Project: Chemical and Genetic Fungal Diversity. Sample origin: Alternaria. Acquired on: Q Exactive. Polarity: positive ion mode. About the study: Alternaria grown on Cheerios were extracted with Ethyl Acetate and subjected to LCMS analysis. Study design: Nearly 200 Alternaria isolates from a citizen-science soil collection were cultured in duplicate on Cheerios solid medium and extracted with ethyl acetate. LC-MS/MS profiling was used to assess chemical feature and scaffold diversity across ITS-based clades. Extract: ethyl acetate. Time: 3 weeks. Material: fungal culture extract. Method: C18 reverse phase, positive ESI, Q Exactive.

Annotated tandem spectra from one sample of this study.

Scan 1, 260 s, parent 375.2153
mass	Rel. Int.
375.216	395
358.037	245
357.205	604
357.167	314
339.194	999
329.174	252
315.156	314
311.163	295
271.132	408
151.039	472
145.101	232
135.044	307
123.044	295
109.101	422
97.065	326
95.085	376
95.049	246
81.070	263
The ion is C22H31O5+.
Assigned peaks: 81.070 C6H9+ | 95.049 C6H7O+ | 95.085 C7H11+ | 97.065 C6H9O+ | 109.101 C8H13+ | 123.044 C7H7O2+ | 135.044 C8H7O2+ | 145.101 C11H13+ | 151.039 C8H7O3+ | 271.132 C17H19O3+ | 311.163 C20H23O3+ loss of C2H8O2 | 329.174 C20H25O4+ loss of C2H6O | 339.194 C22H27O3+ loss of 2 H2O | 357.205 C22H29O4+ loss of H2O | 375.216 C22H31O5+ precursor

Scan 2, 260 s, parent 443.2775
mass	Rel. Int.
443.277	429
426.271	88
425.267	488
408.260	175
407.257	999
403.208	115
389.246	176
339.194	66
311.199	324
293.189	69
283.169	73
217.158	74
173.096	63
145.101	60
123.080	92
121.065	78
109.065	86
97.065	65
The ion is C27H39O5+.
Assigned peaks: 97.065 C6H9O+ | 109.065 C7H9O+ | 121.065 C8H9O+ | 123.080 C8H11O+ | 145.101 C11H13+ | 173.096 C12H13O+ | 217.158 C15H21O+ | 283.169 C19H23O2+ | 293.189 C21H25O+ | 311.199 C21H27O2+ | 339.194 C22H27O3+ | 389.246 C27H33O2+ loss of 3 H2O | 407.257 C27H35O3+ loss of 2 H2O | 425.267 C27H37O4+ loss of H2O | 443.277 C27H39O5+ precursor

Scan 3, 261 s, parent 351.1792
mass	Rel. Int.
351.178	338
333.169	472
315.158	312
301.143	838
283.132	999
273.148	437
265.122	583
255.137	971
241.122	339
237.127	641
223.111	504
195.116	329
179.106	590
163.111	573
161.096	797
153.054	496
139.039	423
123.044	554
C19H27O6+; most likely C19H26O6 as [M+H]+. No structure assigned.
Ranked candidates for C19H26O6 [M+H]+: COC(=O)C(C)=CCCC(C)=CCC1(CC(=O)O)CC(=O)CCC1=O 0.07 | C=C(CCC(=O)O)C1CCC2(C)OC3=C(CC12)C(=O)C(OC)CC3O (in silico) 0.03 | none of these 0.90
Assigned peaks: 123.044 C7H7O2+ | 139.039 C7H7O3+ | 153.054 C8H9O3+ | 161.096 C11H13O+ | 163.111 C11H15O+ | 179.106 C11H15O2+ | 223.111 C16H15O+ | 237.127 C17H17O+ | 241.122 C16H17O2+ | 255.137 C17H19O2+ loss of C2H8O4 | 265.122 C18H17O2+ loss of CH10O4 | 273.148 C17H21O3+ loss of C2H6O3 | 283.132 C18H19O3+ loss of CH8O3 | 301.143 C18H21O4+ loss of CH6O2 | 315.158 C19H23O4+ loss of 2 H2O | 333.169 C19H25O5+ loss of H2O | 351.178 C19H27O6+ precursor

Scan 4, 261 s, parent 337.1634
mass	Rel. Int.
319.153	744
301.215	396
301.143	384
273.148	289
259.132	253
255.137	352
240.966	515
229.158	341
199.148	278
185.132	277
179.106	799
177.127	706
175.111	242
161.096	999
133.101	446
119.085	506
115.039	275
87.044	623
C18H25O6+; most likely C18H24O6 as [M+H]+. No structure assigned.
Ranked candidates for C18H24O6 [M+H]+: Dihydrotetrodecamycin, CC1OC(=O)C2=C1OC1C(O)C3(O)CCCCC3C(C)(C2=O)C1C 0.05 | CC(CCC(=O)O)C1=CCC2(C)OC3=C(CC12)C(=O)C(O)CC3O (in silico) 0.03 | none of these 0.92
Assigned peaks: 87.044 C4H7O2+ | 115.039 C5H7O3+ | 119.085 C9H11+ | 133.101 C10H13+ | 161.096 C11H13O+ | 175.111 C12H15O+ | 177.127 C12H17O+ | 179.106 C11H15O2+ | 185.132 C14H17+ | 199.148 C15H19+ | 229.158 C16H21O+ | 255.137 C17H19O2+ loss of CH6O4 | 259.132 C16H19O3+ loss of C2H6O3 | 273.148 C17H21O3+ loss of CH2O2 + H2O | 301.143 C18H21O4+ loss of 2 H2O | 319.153 C18H23O5+ loss of H2O

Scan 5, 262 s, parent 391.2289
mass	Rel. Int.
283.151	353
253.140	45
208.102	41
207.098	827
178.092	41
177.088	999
Neutral formula C15H30N6O6 ([M+H]+); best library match Hexa(methoxymethyl)melamine, SMILES COCN(COC)c1nc(N(COC)COC)nc(N(COC)COC)n1. Belongs to Organic nitrogen compounds > Organonitrogen compounds.
Assigned peaks: 177.088 C7H9N6+ | 207.098 C8H11N6O+

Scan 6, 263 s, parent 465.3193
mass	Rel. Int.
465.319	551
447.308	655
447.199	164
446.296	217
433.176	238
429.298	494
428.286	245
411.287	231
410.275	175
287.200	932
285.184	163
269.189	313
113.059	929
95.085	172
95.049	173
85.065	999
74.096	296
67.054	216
The ion is C27H45O6+. Class: Steroids and steroid derivatives.
Assigned peaks: 67.054 C5H7+ | 85.065 C5H9O+ | 95.049 C6H7O+ | 95.085 C7H11+ | 113.059 C6H9O2+ | 287.200 C19H27O2+ | 429.298 C27H41O4+ loss of 2 H2O | 447.308 C27H43O5+ loss of H2O | 465.319 C27H45O6+ precursor

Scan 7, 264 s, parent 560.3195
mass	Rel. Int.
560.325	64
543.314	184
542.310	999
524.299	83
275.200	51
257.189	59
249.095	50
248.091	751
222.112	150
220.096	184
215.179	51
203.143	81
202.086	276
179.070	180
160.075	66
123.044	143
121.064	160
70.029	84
C31H46NO8+; most likely C31H45NO8 as [M+H]+. No structure assigned.
Assigned peaks: 70.029 C3H4NO+ | 121.064 C8H9O+ | 123.044 C7H7O2+ | 160.075 C10H10NO+ | 179.070 C10H11O3+ | 202.086 C12H12NO2+ | 203.143 C14H19O+ | 215.179 C16H23+ | 220.096 C12H14NO3+ | 222.112 C12H16NO3+ | 248.091 C13H14NO4+ | 257.189 C18H25O+ | 275.200 C18H27O2+ | 524.299 C31H42NO6+ loss of 2 H2O | 542.310 C31H44NO7+ loss of H2O | 560.325 C31H46NO8+ precursor

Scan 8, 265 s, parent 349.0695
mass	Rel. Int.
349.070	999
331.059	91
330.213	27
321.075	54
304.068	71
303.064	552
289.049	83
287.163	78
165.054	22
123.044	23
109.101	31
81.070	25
The ion is C20H13O6+.
Assigned peaks: 303.064 C19H11O4+ loss of CH2O2 | 321.075 C19H13O5+ loss of CO | 331.059 C20H11O5+ loss of H2O | 349.070 C20H13O6+ precursor

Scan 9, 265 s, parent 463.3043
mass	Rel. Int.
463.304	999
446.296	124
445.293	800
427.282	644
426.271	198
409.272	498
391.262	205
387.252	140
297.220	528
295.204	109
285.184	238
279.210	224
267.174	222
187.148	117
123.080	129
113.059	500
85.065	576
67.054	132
The ion is C27H43O6+. Class: Steroids and steroid derivatives.
Assigned peaks: 67.054 C5H7+ | 85.065 C5H9O+ | 113.059 C6H9O2+ | 123.080 C8H11O+ | 187.148 C14H19+ | 285.184 C19H25O2+ | 297.220 C21H29O+ | 387.252 C24H35O4+ loss of C3H8O2 | 391.262 C27H35O2+ loss of H8O4 | 409.272 C27H37O3+ loss of 3 H2O | 427.282 C27H39O4+ loss of 2 H2O | 445.293 C27H41O5+ loss of H2O | 463.304 C27H43O6+ precursor

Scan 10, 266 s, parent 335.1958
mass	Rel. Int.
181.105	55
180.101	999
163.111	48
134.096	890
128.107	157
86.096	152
C18H27N2O4+; most likely C18H26N2O4 as [M+H]+. No structure assigned. Class: Carboxylic acids and derivatives.
Ranked candidates for C18H26N2O4 [M+H]+: Simplicilliumtide H, CCC(C)C(NC(C)=O)C(=O)N(C)C(Cc1ccccc1)C(=O)O 0.24 | CC(=O)NC(CC(C)C)C(=O)N(C)C(Cc1ccccc1)C(=O)O (in silico) 0.06 | none of these 0.70
Assigned peaks: 86.096 C5H12N+ | 128.107 C7H14NO+ | 134.096 C9H12N+ | 163.111 C11H15O+ | 180.101 C10H14NO2+

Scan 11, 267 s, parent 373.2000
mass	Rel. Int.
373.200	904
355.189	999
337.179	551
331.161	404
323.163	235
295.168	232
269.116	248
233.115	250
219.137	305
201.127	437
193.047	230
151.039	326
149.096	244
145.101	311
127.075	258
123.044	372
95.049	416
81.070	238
The ion is C22H29O5+.
Assigned peaks: 81.070 C6H9+ | 95.049 C6H7O+ | 123.044 C7H7O2+ | 127.075 C7H11O2+ | 145.101 C11H13+ | 149.096 C10H13O+ | 151.039 C8H7O3+ | 201.127 C14H17O+ | 219.137 C14H19O2+ | 269.116 C17H17O3+ | 295.168 C20H23O2+ loss of C2H6O3 | 323.163 C21H23O3+ loss of CH6O2 | 337.179 C22H25O3+ loss of 2 H2O | 355.189 C22H27O4+ loss of H2O | 373.200 C22H29O5+ precursor

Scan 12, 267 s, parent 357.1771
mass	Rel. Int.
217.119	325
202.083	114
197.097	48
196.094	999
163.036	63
C18H26N2NaO4+; most likely C18H26N2O4 as [M+Na]+. No structure assigned. Class: Carboxylic acids and derivatives.
Ranked candidates for C18H26N2O4 [M+Na]+: Simplicilliumtide H, CCC(C)C(NC(C)=O)C(=O)N(C)C(Cc1ccccc1)C(=O)O 0.28 | CC(=O)NC(CC(C)C)C(=O)N(C)C(Cc1ccccc1)C(=O)O (in silico) 0.10 | CC(NC(=O)C(C)(C)C)C(=O)N(C)C(Cc1ccccc1)C(=O)O 0.06 | none of these 0.56
Assigned peaks: 163.036 C7H8NaO3+ | 196.094 C8H15NNaO3+ | 202.083 C10H13NNaO2+ | 217.119 C12H18NaO2+

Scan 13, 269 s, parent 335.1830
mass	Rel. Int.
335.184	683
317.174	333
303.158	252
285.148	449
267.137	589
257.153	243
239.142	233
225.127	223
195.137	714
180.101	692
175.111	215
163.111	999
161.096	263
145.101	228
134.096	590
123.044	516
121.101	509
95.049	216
C19H27O5+; most likely C19H26O5 as [M+H]+. No structure assigned.
Ranked candidates for C19H26O5 [M+H]+: Methyl nortricycloalternarate, COC(=O)CCC(C)C1=CCC2(C)OC3=C(CC12)C(=O)CCC3O 0.18 | COC(=O)CCC(C)C1=CCC2(C)OC3=C(CC12)C(=O)C(O)CC3 (in silico) 0.03 | none of these 0.79
Assigned peaks: 95.049 C6H7O+ | 123.044 C7H7O2+ | 145.101 C11H13+ | 161.096 C11H13O+ | 163.111 C11H15O+ | 175.111 C12H15O+ | 195.137 C12H19O2+ | 225.127 C16H17O+ | 239.142 C17H19O+ loss of C2H8O4 | 257.153 C17H21O2+ loss of C2H6O3 | 267.137 C18H19O2+ loss of CH8O3 | 285.148 C18H21O3+ loss of CH6O2 | 303.158 C18H23O4+ loss of CH4O | 317.174 C19H25O4+ loss of H2O | 335.184 C19H27O5+ precursor

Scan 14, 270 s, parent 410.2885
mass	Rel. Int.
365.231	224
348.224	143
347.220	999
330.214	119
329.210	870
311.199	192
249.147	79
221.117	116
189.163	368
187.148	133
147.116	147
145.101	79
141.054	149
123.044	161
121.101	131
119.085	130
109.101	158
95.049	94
C23H40NO5+; most likely C23H36O5 as [M+NH4]+. No structure assigned.
Assigned peaks: 95.049 C6H7O+ | 109.101 C8H13+ | 119.085 C9H11+ | 123.044 C7H7O2+ | 141.054 C7H9O3+ | 145.101 C11H13+ | 147.116 C11H15+ | 187.148 C14H19+ | 189.163 C14H21+ | 221.117 C13H17O3+ | 249.147 C15H21O3+ | 311.199 C21H27O2+ loss of C2H13NO3 | 329.210 C21H29O3+ loss of C2H11NO2 | 347.220 C21H31O4+ loss of C2H9NO | 365.231 C21H33O5+ loss of C2H7N

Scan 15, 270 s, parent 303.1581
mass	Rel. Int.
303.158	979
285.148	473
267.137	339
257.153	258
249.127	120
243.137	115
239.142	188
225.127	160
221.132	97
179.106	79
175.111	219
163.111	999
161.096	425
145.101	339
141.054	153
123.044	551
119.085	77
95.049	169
The ion is C18H23O4+.
Assigned peaks: 95.049 C6H7O+ | 119.085 C9H11+ | 123.044 C7H7O2+ | 141.054 C7H9O3+ | 145.101 C11H13+ | 161.096 C11H13O+ | 163.111 C11H15O+ | 175.111 C12H15O+ | 179.106 C11H15O2+ | 221.132 C17H17+ loss of CH6O4 | 225.127 C16H17O+ loss of C2H6O3 | 239.142 C17H19O+ loss of CH2O2 + H2O | 243.137 C16H19O2+ loss of C2H4O2 | 249.127 C18H17O+ loss of 3 H2O | 257.153 C17H21O2+ loss of CH2O2 | 267.137 C18H19O2+ loss of 2 H2O | 285.148 C18H21O3+ loss of H2O | 303.158 C18H23O4+ precursor

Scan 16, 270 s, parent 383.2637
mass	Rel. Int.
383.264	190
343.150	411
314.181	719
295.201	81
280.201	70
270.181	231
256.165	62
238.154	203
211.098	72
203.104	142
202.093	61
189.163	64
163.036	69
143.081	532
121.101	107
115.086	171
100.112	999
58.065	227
C19H35N4O4+; most likely C19H34N4O4 as [M+H]+. No structure assigned. Class: Carboxylic acids and derivatives.
Assigned peaks: 58.065 C3H8N+ | 100.112 C6H14N+ | 115.086 C5H11N2O+ | 143.081 C6H11N2O2+ | 189.163 C14H21+ | 238.154 C12H20N3O2+ | 256.165 C12H22N3O3+ | 270.181 C13H24N3O3+ | 280.201 C15H26N3O2+ | 295.201 C16H27N2O3+ loss of C3H8N2O | 383.264 C19H35N4O4+ precursor

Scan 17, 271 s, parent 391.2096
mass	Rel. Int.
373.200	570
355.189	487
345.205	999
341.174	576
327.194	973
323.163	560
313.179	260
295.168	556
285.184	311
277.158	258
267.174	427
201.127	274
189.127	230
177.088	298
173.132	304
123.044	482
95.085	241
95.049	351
The ion is C22H31O6+.
Assigned peaks: 95.049 C6H7O+ | 95.085 C7H11+ | 123.044 C7H7O2+ | 173.132 C13H17+ | 189.127 C13H17O+ | 201.127 C14H17O+ | 267.174 C19H23O+ | 277.158 C20H21O+ | 285.184 C19H25O2+ | 295.168 C20H23O2+ loss of C2H8O4 | 313.179 C20H25O3+ loss of C2H6O3 | 323.163 C21H23O3+ loss of CH8O3 | 327.194 C21H27O3+ loss of CH2O2 + H2O | 341.174 C21H25O4+ loss of CH6O2 | 345.205 C21H29O4+ loss of CH2O2 | 355.189 C22H27O4+ loss of 2 H2O | 373.200 C22H29O5+ loss of H2O

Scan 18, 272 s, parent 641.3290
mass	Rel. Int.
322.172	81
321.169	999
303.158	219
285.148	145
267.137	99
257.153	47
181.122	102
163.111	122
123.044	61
The ion is C36H49O10+.
Assigned peaks: 123.044 C7H7O2+ | 163.111 C11H15O+ | 181.122 C11H17O2+ | 257.153 C17H21O2+ | 267.137 C18H19O2+ | 285.148 C18H21O3+ | 303.158 C18H23O4+ | 321.169 C18H25O5+

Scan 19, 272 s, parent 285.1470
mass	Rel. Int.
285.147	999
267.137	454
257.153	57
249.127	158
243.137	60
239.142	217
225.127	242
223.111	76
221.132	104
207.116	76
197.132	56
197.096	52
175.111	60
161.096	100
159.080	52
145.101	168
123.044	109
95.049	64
The ion is C18H21O3+.
Assigned peaks: 95.049 C6H7O+ | 123.044 C7H7O2+ | 145.101 C11H13+ | 159.080 C11H11O+ | 161.096 C11H13O+ | 175.111 C12H15O+ | 197.096 C14H13O+ loss of C4H8O2 | 197.132 C15H17+ loss of C3H4O3 | 207.116 C16H15+ loss of C2H6O3 | 221.132 C17H17+ loss of CH2O2 + H2O | 223.111 C16H15O+ loss of C2H6O2 | 225.127 C16H17O+ loss of C2H4O2 | 239.142 C17H19O+ loss of CH2O2 | 243.137 C16H19O2+ loss of C2H2O | 249.127 C18H17O+ loss of 2 H2O | 257.153 C17H21O2+ loss of CO | 267.137 C18H19O2+ loss of H2O | 285.147 C18H21O3+ precursor

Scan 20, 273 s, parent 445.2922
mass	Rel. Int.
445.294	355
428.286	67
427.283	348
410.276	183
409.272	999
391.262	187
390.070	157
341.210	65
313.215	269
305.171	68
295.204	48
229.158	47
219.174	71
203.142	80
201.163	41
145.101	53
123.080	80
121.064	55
C27H41O5+; most likely C27H40O5 as [M+H]+. No structure assigned.
Assigned peaks: 121.064 C8H9O+ | 123.080 C8H11O+ | 145.101 C11H13+ | 201.163 C15H21+ | 203.142 C14H19O+ | 219.174 C15H23O+ | 229.158 C16H21O+ | 295.204 C21H27O+ | 313.215 C21H29O2+ | 341.210 C22H29O3+ | 391.262 C27H35O2+ loss of 3 H2O | 409.272 C27H37O3+ loss of 2 H2O | 427.283 C27H39O4+ loss of H2O | 445.294 C27H41O5+ precursor
